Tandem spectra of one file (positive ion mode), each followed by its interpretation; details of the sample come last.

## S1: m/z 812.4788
85.0285:37[C4H5O2+] 95.0855:38[C7H11+] 107.0856:26[C8H11+] 121.1013:50 135.1169:40 149.1324:27[C11H17+] 163.1482:49[C12H19+] 189.1638:58[C14H21+] 191.1796:43[C14H23+] 201.1639:22[C15H21+] 203.1795:22[C15H23+] 423.3266:42[C29H43O2+] 451.3207:29[C30H43O3+] 469.3314:100[C30H45O4+]
-> [M+NH4]+, C42H66O14, CC1CCC2(C(=O)OC3OC(CO)C(O)C(O)C3O)CCC3(C(=O)O)C(=CCC4C5(C)CCC(OC6OC(C)C(O)C(O)C6O)C(C)(C)C5CCC43C)C2C1C, Hexopyranose, 1-O-[3-[(6-deoxyhexopyranosyl)oxy]-27-hydroxy-27,28-dioxours-12-en-28-yl]- [level 2] A positional isomer or stereoisomer could give the same spectrum. Belongs to Lipids and lipid-like molecules / Prenol lipids. Retention 4.2 min.

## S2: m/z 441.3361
95.0856:45[C7H11+] 107.0855:41[C8H11+] 119.0856:43[C9H11+] 121.1012:49 135.1168:41 163.1482:52[C12H19+] 201.1637:53[C15H21+] 215.1797:47[C16H23+] 227.1796:68[C17H23+] 229.1951:94[C17H25+] 273.1849:100[C18H25O2+] 395.3312:56[C28H43O+ (CH2O2 lost)] 423.3270:51[C29H43O2+ (H2O lost)] 441.3379:41[C29H45O3+ (precursor)]
-> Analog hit: Maslinic acid | CC1(C)CCC2(C(=O)O)CCC3(C)C(=CCC4C5(C)CC(O)C(O)C(C)(C)C5CCC43C)C2C1 | [M+H-H2O]+ | delta -14.0157 | -CH2. That gives C29H45O3+. The formula is firmer than the structure. Retention 4.1 min.

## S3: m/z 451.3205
95.0856:20[C7H11+] 105.0700:15[C8H9+] 107.0856:16[C8H11+] 119.0856:33[C9H11+] 121.1012:13 133.1012:23 135.0804:15[C9H11O+] 147.1169:18 175.1483:18[C13H19+] 187.1482:14[C14H19+] 189.1638:100[C14H21+] 201.1639:18[C15H21+] 263.1640:14 451.3259:56[C30H43O3+ (precursor)]
-> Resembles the [M+H-H2O]+ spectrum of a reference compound (CC(=CCCC(C)C1CCC2(C)C3=CCC4C(C)(C)C(=O)CCC4(C)C3CCC12C)C(=O)O, m/z 437.3414); the precursor differs by +O -H2. That gives C30H43O3+. Treat the relationship as a lead only. Co-elutes with S1, which gives this ion as a fragment: possibly formed in the source. Retention 4.2 min.

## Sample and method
Source given for the study: environmental samples
MS platform: Q Exactive
This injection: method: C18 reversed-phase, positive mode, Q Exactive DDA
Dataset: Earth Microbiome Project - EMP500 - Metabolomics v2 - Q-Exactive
